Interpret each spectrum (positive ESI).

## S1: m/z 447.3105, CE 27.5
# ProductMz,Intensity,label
447.3120,1000,C27H43O5+ precursor
411.2899,451,C27H39O3+
173.1325,419,C13H17+
159.1169,999,C12H15+
147.1170,580,C11H15+
145.1012,636,C11H13+
133.1011,448,C10H13+
131.0857,477,C10H11+
119.0857,699,C9H11+
107.0859,553,C8H11+
105.0703,868,C8H9+
95.0861,677,C7H11+
93.0704,561,C7H9+
81.0705,436,C6H9+
Call: Level 3: related to the [M+H-H2O]+ ion of cholic acid, CC(CCC(=O)O)C1CCC2C3C(O)CC4CC(O)CCC4(C)C3CC(O)C12C, with +C3H4O (+56.0262 Da). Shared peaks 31, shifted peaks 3. Ion formula C27H43O5+. The link is tentative.

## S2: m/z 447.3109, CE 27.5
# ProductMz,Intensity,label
429.3003,1000,C27H41O4+
411.2899,658,C27H39O3+
393.2791,464,C27H37O2+
147.1169,355,C11H15+
145.1013,313,C11H13+
133.1014,486,C10H13+
121.1016,282,C9H13+
119.0859,652,C9H11+
107.0860,655,C8H11+
105.0704,500,C8H9+
95.0861,524,C7H11+
93.0705,405,C7H9+
91.0549,254,C7H7+
81.0706,433,C6H9+
Call: Level 3: related to the [M+H-H2O]+ ion of cholic acid, CC(CCC(=O)O)C1CCC2C3C(O)CC4CC(O)CCC4(C)C3CC(O)C12C, with +C3H4O (+56.0262 Da). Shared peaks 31, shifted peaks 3. That gives C27H43O5+. The link is tentative.

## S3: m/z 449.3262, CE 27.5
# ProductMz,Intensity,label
431.3163,693,C27H43O4+
413.3055,538,C27H41O3+
395.2946,553,C27H39O2+
159.1170,1000,C12H15+
147.1169,528,C11H15+
145.1013,553,C11H13+
133.1013,377,C10H13+
131.0856,360,C10H11+
119.0859,468,C9H11+
107.0860,469,C8H11+
105.0704,562,C8H9+
95.0861,542,C7H11+
93.0704,459,C7H9+
81.0706,461,C6H9+
Call: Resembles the [M+H-H2O]+ spectrum of cholic acid (CC(CCC(=O)O)C1CCC2C3C(O)CC4CC(O)CCC4(C)C3CC(O)C12C, m/z 391.2843); the precursor differs by +C3H6O. 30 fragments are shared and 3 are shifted. That gives C27H45O5+. The formula is firmer than the structure.

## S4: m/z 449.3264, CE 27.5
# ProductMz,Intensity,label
431.3164,689,C27H43O4+
413.3051,555,C27H41O3+
395.2946,546,C27H39O2+
159.1170,1000,C12H15+
147.1169,571,C11H15+
145.1013,535,C11H13+
133.1013,424,C10H13+
121.1015,354,C9H13+
119.0859,528,C9H11+
107.0859,531,C8H11+
105.0704,546,C8H9+
95.0861,590,C7H11+
93.0705,494,C7H9+
81.0706,446,C6H9+
Call: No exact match. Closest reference: cholic acid, CC(CCC(=O)O)C1CCC2C3C(O)CC4CC(O)CCC4(C)C3CC(O)C12C ([M+H-H2O]+ 391.2843), shifted by +58.0419 (+C3H6O). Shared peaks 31, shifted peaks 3. Ion formula C27H45O5+. The link is tentative.

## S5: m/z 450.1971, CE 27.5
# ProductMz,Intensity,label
217.0862,197,C13H13O3+
187.0751,170,C12H11O2+
163.0753,205,C10H11O2+
150.0762,171,C5H12NO4+
145.0649,374,C10H9O+
145.0497,175,C6H9O4+
133.0497,930,C5H9O4+
121.0650,427,C8H9O+
115.0393,911,C5H7O3+
97.0289,740,C5H5O2+
87.0447,574,C4H7O2+
85.0291,895,C4H5O2+
69.0343,1000,C4H5O+
57.0344,291,C3H5O+
Call: [M+NH4]+ of C19H28O11: osmanthuside H, OCC1(O)COC(OCC2OC(OCCc3ccc(O)cc3)C(O)C(O)C2O)C1O, or an isomer much like it. Class: Phenols. Confidence 0.90.

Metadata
Species named by the depositors: Gardenia jasminoides
MS platform: Q Exactive
Dataset: Reference metabolome of Gardenia jasminoides, several tissues, redundant spectra removed
